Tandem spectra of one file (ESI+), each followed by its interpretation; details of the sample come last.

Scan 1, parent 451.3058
67.0546:335[C5H7+] 69.0703:253[C5H9+] 79.0545:295[C6H7+] 81.0702:999[C6H9+] 85.0650:371[C5H9O+] 93.0701:351[C7H9+] 95.0857:496[C7H11+] 97.0651:205[C6H9O+] 99.0806:697[C6H11O+] 107.0858:290[C8H11+] 109.1015:345[C8H13+] 119.0860:290[C9H11+] 121.1014:292[C9H13+] 131.0862:272[C10H11+] 133.1016:269[C10H13+] 135.1172:482[C10H15+] 145.1017:262[C11H13+] 159.1170:294[C12H15+] 161.1331:200[C12H17+] 183.1177:217[C14H15+] 185.1331:232[C14H17+] 199.1492:218[C15H19+] 251.1802:208 363.3047:448 381.3155:410 399.3262:721 417.3377:219 451.3025:225[precursor]
Assignment: Composition C26H43O6+; not identified further. RT = 282 s

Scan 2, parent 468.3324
55.0548:146[C4H7+] 67.0546:199[C5H7+] 69.0703:238[C5H9+] 79.0545:253[C6H7+] 81.0702:999[C6H9+] 85.0649:189[C5H9O+] 93.0700:420[C7H9+] 95.0857:419[C7H11+] 99.0806:683[C6H11O+] 105.0702:240[C8H9+] 107.0493:169[C7H7O+] 107.0858:200[C8H11+] 109.1014:222[C8H13+] 117.0701:146[C9H9+] 119.0859:187[C9H11+] 121.1015:168[C9H13+] 131.0861:257[C10H11+] 133.1016:346[C10H13+] 135.1173:379[C10H15+] 145.1016:237[C11H13+] 147.1172:177[C11H15+] 161.1328:256[C12H17+] 175.1121:164[C12H15O+] 177.1278:185[C12H17O+] 185.1333:173[C14H17+] 193.1229:146[C12H17O2+] 221.1539:210[C14H21O2+] 415.2845:232[C26H39O4+ (loss of 2 H2O + NH3)]
Assignment: Composition C26H46NO6+; not identified further. RT = 293 s

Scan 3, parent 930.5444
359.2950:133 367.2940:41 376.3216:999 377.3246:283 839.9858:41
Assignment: Not annotated. RT = 286 s

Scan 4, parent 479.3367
55.0548:202[C4H7+] 67.0547:309[C5H7+] 69.0703:408[C5H9+] 79.0545:186[C6H7+] 81.0702:999[C6H9+] 83.0858:166[C6H11+] 85.0650:198[C5H9O+] 91.8890:169 93.0700:393[C7H9+] 95.0857:500[C7H11+] 97.0650:215[C6H9O+] 99.0806:640[C6H11O+] 105.0701:200[C8H9+] 107.0857:321[C8H11+] 109.1015:278[C8H13+] 119.0860:264[C9H11+] 121.1015:329[C9H13+] 131.0860:173[C10H11+] 133.1017:225[C10H13+] 135.1173:208[C10H15+] 145.1018:238[C11H13+] 147.1172:173[C11H15+] 149.0964:196[C10H13O+] 159.1171:189[C12H15+] 163.1483:166[C12H19+] 165.0914:489[C10H13O2+] 306.2791:423 435.2496:413
Assignment: Composition C28H47O6+; not identified further. Class: Prenol lipids. RT = 302 s

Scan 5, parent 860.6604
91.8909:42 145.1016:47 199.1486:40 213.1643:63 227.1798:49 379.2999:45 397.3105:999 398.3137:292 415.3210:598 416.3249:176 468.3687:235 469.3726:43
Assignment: Not annotated. RT = 299 s

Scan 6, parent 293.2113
67.0546:158[C5H7+] 69.0703:228[C5H9+] 71.0859:145[C5H11+] 81.0701:262[C6H9+] 83.0858:102[C6H11+] 90.9767:471 91.0544:123[C7H7+] 93.0700:240[C7H9+] 95.0493:186[C6H7O+] 95.0857:733[C7H11+] 99.0806:149[C6H11O+] 107.0857:130[C8H11+] 109.1012:270[C8H13+] 119.0858:215[C9H11+] 121.1015:166[C9H13+] 123.0808:102[C8H11O+] 133.1015:133[C10H13+] 137.0966:229[C9H13O+] 139.1121:176[C9H15O+] 149.1331:104[C11H17+] 151.1120:999[C10H15O+] 152.1152:103 158.9642:186 177.1277:101[C12H17O+] 187.1118:106 275.2011:231[C18H27O2+ (loss of H2O)] 277.2165:214 293.2108:373[precursor]
Assignment: Composition C18H29O3+; not identified further. RT = 309 s

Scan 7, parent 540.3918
67.0547:385[C5H7+] 69.0703:437[C5H9+] 79.0546:237[C6H7+] 81.0701:999[C6H9+] 93.0701:435[C7H9+] 95.0857:777[C7H11+] 99.0806:356[C6H11O+] 105.0701:247[C8H9+] 107.0857:389[C8H11+] 109.1014:344[C8H13+] 119.0860:419[C9H11+] 121.1016:427[C9H13+] 131.0859:284[C10H11+] 133.1018:391[C10H13+] 135.0809:336[C9H11O+] 135.1172:298[C10H15+] 145.1015:396[C11H13+] 149.1327:276[C11H17+] 157.1013:226[C12H13+] 159.1174:263[C12H15+] 161.1327:346[C12H17+] 166.0868:247[C9H12NO2+] 171.1171:244[C13H15+] 221.1543:332[C14H21O2+] 223.1694:233[C14H23O2+] 239.1644:250[C14H23O3+] 247.1695:240[C16H23O2+] 249.1851:514[C16H25O2+]
Assignment: Composition C30H54NO7+; not identified further. RT = 301 s

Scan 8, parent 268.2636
55.0548:85[C4H7+] 57.0704:168[C4H9+] 60.0449:327[C2H6NO+] 67.0547:97[C5H7+] 69.0703:309[C5H9+] 71.0859:118[C5H11+] 72.0448:111[C3H6NO+] 81.0701:130[C6H9+] 83.0858:301[C6H11+] 85.1013:63[C6H13+] 95.0857:119[C7H11+] 97.1014:178[C7H13+] 107.0857:59[C8H11+] 109.1015:123[C8H13+] 121.1014:64[C9H13+] 123.1171:62[C9H15+] 133.1017:64[C10H13+] 135.1172:83[C10H15+] 147.1173:63[C11H15+] 159.1174:65 170.1540:65[C10H20NO+ (loss of C7H14)] 198.1858:87[C12H24NO+ (loss of C5H10)] 226.2533:794[C15H32N+ (loss of C2H2O)] 227.2567:191 233.1903:94 251.1276:67 251.2010:80 268.2637:999[precursor]
Assignment: Composition C17H34NO+; not identified further. RT = 288 s

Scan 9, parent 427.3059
55.0549:272[C4H7+] 69.0704:270[C5H9+] 71.0861:236[C5H11+] 81.0701:389[C6H9+] 83.0495:149[C5H7O+] 83.0859:233[C6H11+] 85.0286:999[C4H5O2+] 93.0702:267[C7H9+] 95.0496:166[C6H7O+] 95.0857:449[C7H11+] 101.0601:302[C5H9O2+] 107.0858:183[C8H11+] 109.1017:381[C8H13+] 111.0443:442[C6H7O2+] 123.1175:216[C9H15+] 133.1019:262[C10H13+] 135.1174:201[C10H15+] 147.1174:145[C11H15+] 149.1332:169[C11H17+] 151.1121:199[C10H15O+] 161.1327:177[C12H17+] 163.1485:199[C12H19+] 165.0913:220[C10H13O2+] 173.1333:153[C13H17+] 221.1537:146[C14H21O2+] 355.2635:395[C24H35O2+ (loss of H8O4)] 356.2684:147 373.2749:416[C24H37O3+ (loss of 3 H2O)]
Assignment: C24H43O6+; most likely C24H42O6 as [M+H]+. No structure assigned. RT = 329 s

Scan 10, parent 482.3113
67.0546:430[C5H7+] 69.0703:197[C5H9+] 79.0545:220[C6H7+] 81.0701:537[C6H9+] 91.0545:195[C7H7+] 93.0701:436[C7H9+] 95.0857:617[C7H11+] 107.0857:381[C8H11+] 109.1015:999[C8H13+] 119.0858:267[C9H11+] 121.0652:196[C8H9O+] 121.1015:234[C9H13+] 131.0859:206[C10H11+] 133.1016:326[C10H13+] 135.1172:428[C10H15+] 137.0602:307[C8H9O2+] 147.1173:260[C11H15+] 159.1170:228[C12H15+] 161.0964:199[C11H13O+] 161.1326:184[C12H17+] 171.1175:195[C13H15+] 173.1333:236[C13H17+] 177.0913:180[C11H13O2+] 177.1277:196[C12H17O+] 291.2321:193[C19H31O2+] 435.2486:209 436.2523:370 447.2749:187[C26H39O6+ (loss of H2O + NH3)]
Assignment: C26H44NO7+ fits the precursor and fragments; [M+NH4]+ of C26H40O7. Structure not assigned. RT = 282 s

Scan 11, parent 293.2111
55.0547:157[C4H7+] 67.0546:238[C5H7+] 69.0339:151[C4H5O+] 69.0703:173[C5H9+] 71.0495:141[C4H7O+] 71.0859:250[C5H11+] 81.0702:399[C6H9+] 91.0544:157[C7H7+] 93.0701:544[C7H9+] 95.0494:149[C6H7O+] 95.0856:906[C7H11+] 99.0806:349[C6H11O+] 107.0856:210[C8H11+] 109.0649:148[C7H9O+] 109.1014:428[C8H13+] 119.0858:370[C9H11+] 121.1014:295[C9H13+] 133.1017:228[C10H13+] 137.0962:354[C9H13O+] 139.1122:181[C9H15O+] 147.1174:160[C11H15+] 151.1121:999[C10H15O+] 159.1171:145[C12H15+] 177.1278:264[C12H17O+] 221.0811:451 275.2006:331[C18H27O2+ (loss of H2O)] 277.2171:240 293.2117:313[precursor]
Assignment: Composition C18H29O3+; not identified further. RT = 285 s

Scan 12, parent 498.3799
55.0547:259[C4H7+] 67.0547:494[C5H7+] 69.0703:689[C5H9+] 79.0545:360[C6H7+] 81.0702:626[C6H9+] 91.8891:294 93.0701:634[C7H9+] 95.0856:676[C7H11+] 105.0701:522[C8H9+] 107.0858:516[C8H11+] 109.1014:413[C8H13+] 119.0859:343[C9H11+] 121.1015:547[C9H13+] 133.1016:460[C10H13+] 135.1173:336[C10H15+] 145.1015:253[C11H13+] 147.1172:340[C11H15+] 151.1122:294[C10H15O+] 161.1328:418[C12H17+] 163.1483:445[C12H19+] 187.1487:354[C14H19+] 205.1594:299[C14H21O+] 223.1696:463[C14H23O2+] 291.2320:999[C19H31O2+] 427.3204:242[C28H43O3+ (loss of H9NO3)] 445.3307:281[C28H45O4+ (loss of 2 H2O + NH3)] 447.3460:281 465.3571:288
Assignment: Composition C28H52NO6+; not identified further. RT = 333 s

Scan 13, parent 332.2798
67.0547:406[C5H7+] 69.0702:212[C5H9+] 71.0858:91[C5H11+] 79.0545:116[C6H7+] 81.0701:546[C6H9+] 93.0701:195[C7H9+] 95.0857:553[C7H11+] 97.1014:137[C7H13+] 107.0857:153[C8H11+] 109.1014:348[C8H13+] 113.0963:100[C7H13O+] 121.1016:223[C9H13+] 123.1172:237[C9H15+] 125.0965:101[C8H13O+] 133.1017:97[C10H13+] 135.1173:157[C10H15+] 137.1330:169[C10H17+] 139.1122:87[C9H15O+] 147.1172:85[C11H15+] 149.1328:106[C11H17+] 161.1328:106[C12H17+] 173.1330:92[C13H17+] 209.1543:86 243.2112:88[C18H27+ (loss of H11NO4)] 261.2215:209[C18H29O+ (loss of H9NO3)] 279.2321:999[C18H31O2+ (loss of 2 H2O + NH3)] 280.2356:284 297.2428:118[C18H33O3+ (loss of H2O + NH3)]
Assignment: C18H38NO4+; most likely C18H34O4 as [M+NH4]+. No structure assigned. RT = 290 s

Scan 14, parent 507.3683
55.0184:316[C3H3O+] 55.0548:239[C4H7+] 67.0546:442[C5H7+] 69.0703:999[C5H9+] 79.0545:362[C6H7+] 81.0701:939[C6H9+] 91.0542:299[C7H7+] 93.0700:553[C7H9+] 95.0856:739[C7H11+] 99.0805:451[C6H11O+] 105.0701:320[C8H9+] 107.0857:490[C8H11+] 109.1014:575[C8H13+] 118.0866:370 119.0858:434[C9H11+] 121.1014:410[C9H13+] 131.0860:347[C10H11+] 133.1016:437[C10H13+] 135.1172:241[C10H15+] 139.1122:668[C9H15O+] 145.1016:334[C11H13+] 147.1174:272[C11H15+] 149.0962:308[C10H13O+] 159.1171:291[C12H15+] 161.1327:444[C12H17+] 185.1330:311[C14H17+] 203.1435:260[C14H19O+] 221.1539:335[C14H21O2+]
Assignment: Composition C30H51O6+; not identified further. RT = 281 s

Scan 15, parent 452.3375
81.0701:91[C6H9+] 93.0700:43[C7H9+] 95.0857:54[C7H11+] 105.0702:54[C8H9+] 107.0857:45[C8H11+] 109.1014:52[C8H13+] 121.1015:52[C9H13+] 133.1017:49[C10H13+] 135.1172:109[C10H15+] 147.1171:59[C11H15+] 149.1328:65[C11H17+] 161.1329:56[C12H17+] 175.1487:60[C13H19+] 189.1642:43[C14H21+] 195.1389:60[C12H19O2+] 215.1798:59[C16H23+] 243.2111:47[C18H27+] 247.1695:54[C16H23O2+] 275.2011:47[C18H27O2+] 321.2572:57[C24H33+] 339.2685:89[C24H35O+] 357.2792:999[C24H37O2+ (loss of C2H9NO3)] 358.2828:254
Assignment: Composition C26H46NO5+; not identified further. Class: Steroids and steroid derivatives. RT = 338 s

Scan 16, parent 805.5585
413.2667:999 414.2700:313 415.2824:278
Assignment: No annotation. RT = 302 s

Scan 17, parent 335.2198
55.0548:84[C4H7+] 59.9172:53 69.0703:71[C5H9+] 81.0702:104[C6H9+] 90.9768:86 93.0700:72[C7H9+] 95.0856:123[C7H11+] 97.0650:60[C6H9O+] 97.1011:88[C7H13+] 107.0858:71[C8H11+] 109.1015:76[C8H13+] 119.0857:65[C9H11+] 123.0809:75[C8H11O+] 123.1172:74[C9H15+] 137.0963:60[C9H13O+] 159.1168:94[C12H15+] 241.0863:59 319.2282:57 335.2198:999[precursor]
Assignment: Composition C18H32NaO4+; not identified further. This ion alone may not settle the call. RT = 310 s

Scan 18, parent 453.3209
61.0402:250 67.0546:292[C5H7+] 69.0702:220[C5H9+] 79.0545:281[C6H7+] 81.0701:999[C6H9+] 85.0650:185[C5H9O+] 91.8888:192 93.0700:461[C7H9+] 95.0856:626[C7H11+] 99.0806:519[C6H11O+] 105.0703:195[C8H9+] 107.0858:354[C8H11+] 109.1015:354[C8H13+] 119.0860:283[C9H11+] 121.1015:379[C9H13+] 123.1170:201[C9H15+] 133.1016:277[C10H13+] 135.1172:599[C10H15+] 145.1016:336[C11H13+] 147.1173:235[C11H15+] 149.1330:231[C11H17+] 161.1328:290[C12H17+] 175.1485:220[C13H19+] 201.1642:185[C15H21+] 357.2798:421[C24H37O2+ (loss of C2H8O4)] 365.3206:652 383.3316:407 417.3005:197[C26H41O4+ (loss of 2 H2O)]
Assignment: Composition C26H45O6+; not identified further. RT = 297 s

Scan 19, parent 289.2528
67.0547:203[C5H7+] 69.0703:230[C5H9+] 81.0701:889[C6H9+] 90.9768:458 93.0700:293[C7H9+] 95.0857:989[C7H11+] 97.1013:166[C7H13+] 105.0701:283[C8H9+] 107.0857:621[C8H11+] 109.1014:829[C8H13+] 119.0858:366[C9H11+] 121.1015:824[C9H13+] 123.1172:361[C9H15+] 133.1014:225[C10H13+] 135.1172:514[C10H15+] 139.1123:180[C9H15O+] 147.1171:287[C11H15+] 149.1328:999[C11H17+] 161.1328:374[C12H17+] 163.1483:397[C12H19+] 175.1485:300[C13H19+] 189.1644:159[C14H21+] 201.1647:187[C15H21+ (loss of C5H12O)] 215.1798:231[C16H23+ (loss of C4H10O)] 231.2109:489[C17H27+ (loss of C3H6O)] 271.2423:744[C20H31+ (loss of H2O)] 272.2459:167 289.2528:991[precursor]
Assignment: Composition C20H33O+; not identified further. RT = 328 s

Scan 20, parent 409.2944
55.0548:188[C4H7+] 67.0546:247[C5H7+] 69.0703:999[C5H9+] 81.0701:533[C6H9+] 91.0543:188[C7H7+] 93.0700:406[C7H9+] 95.0858:320[C7H11+] 105.0702:231[C8H9+] 107.0858:400[C8H11+] 109.0650:190[C7H9O+] 109.1015:474[C8H13+] 119.0859:445[C9H11+] 121.1015:250[C9H13+] 133.1016:697[C10H13+] 137.0601:252[C8H9O2+] 139.1122:306[C9H15O+] 145.1017:222[C11H13+] 151.1121:409[C10H15O+] 165.0913:173[C10H13O2+] 189.1642:433[C14H21+] 217.1588:236[C15H21O+] 235.1696:636[C15H23O2+] 309.2582:310[C23H33+] 355.2641:387[C24H35O2+ (loss of 3 H2O)] 356.2667:264 373.2745:277[C24H37O3+ (loss of 2 H2O)] 374.2775:169 409.2939:159[precursor]
Assignment: Tentative composition C24H41O5+. RT = 288 s

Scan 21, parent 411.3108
55.0548:101[C4H7+] 57.0704:144[C4H9+] 67.0546:222[C5H7+] 69.0703:219[C5H9+] 71.0860:113[C5H11+] 81.0702:475[C6H9+] 83.0859:130[C6H11+] 89.0598:115 91.8881:109 93.0700:161[C7H9+] 95.0857:269[C7H11+] 97.1013:142[C7H13+] 109.1015:265[C8H13+] 119.0861:116[C9H11+] 121.1015:136[C9H13+] 123.1171:232[C9H15+] 133.1015:106[C10H13+] 135.1172:98[C10H15+] 137.1331:118[C10H17+] 147.1169:105[C11H15+] 151.0757:999[C9H11O2+] 161.1327:108[C12H17+] 177.0915:111[C11H13O2+] 189.1643:128[C14H21+] 191.1072:230[C12H15O2+] 217.1593:139[C15H21O+] 263.1648:195 357.2806:271[C24H37O2+ (loss of 3 H2O)]
Assignment: Tentative composition C24H43O5+. RT = 345 s

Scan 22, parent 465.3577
55.0184:247[C3H3O+] 55.0548:210[C4H7+] 67.0546:261[C5H7+] 69.0703:999[C5H9+] 79.0545:133[C6H7+] 81.0702:422[C6H9+] 83.0857:141[C6H11+] 93.0701:322[C7H9+] 95.0856:243[C7H11+] 97.0650:110[C6H9O+] 97.1015:135[C7H13+] 107.0857:166[C8H11+] 109.1014:270[C8H13+] 119.0857:120[C9H11+] 121.1014:244[C9H13+] 123.1172:174[C9H15+] 133.1017:258[C10H13+] 135.1173:141[C10H15+] 139.1123:636[C9H15O+] 147.1173:291[C11H15+] 149.1328:116[C11H17+] 151.1120:158[C10H15O+] 165.1277:160[C11H17O+] 189.1641:107[C14H21+] 273.2214:143[C19H29O+] 291.2321:539[C19H31O2+] 292.2355:130 465.3578:280[precursor]
Assignment: Tentative composition C28H49O5+. RT = 338 s

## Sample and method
Source: Homo sapiens
Acquired on: Q Exactive
Preparation in this study: Fecal samples analysed by untargeted LC-MS on a Q Exactive.
Clinical group: inflammatory bowel disease
Material: feces
Data set: IBD Stool Samples Metabolomics
MassIVE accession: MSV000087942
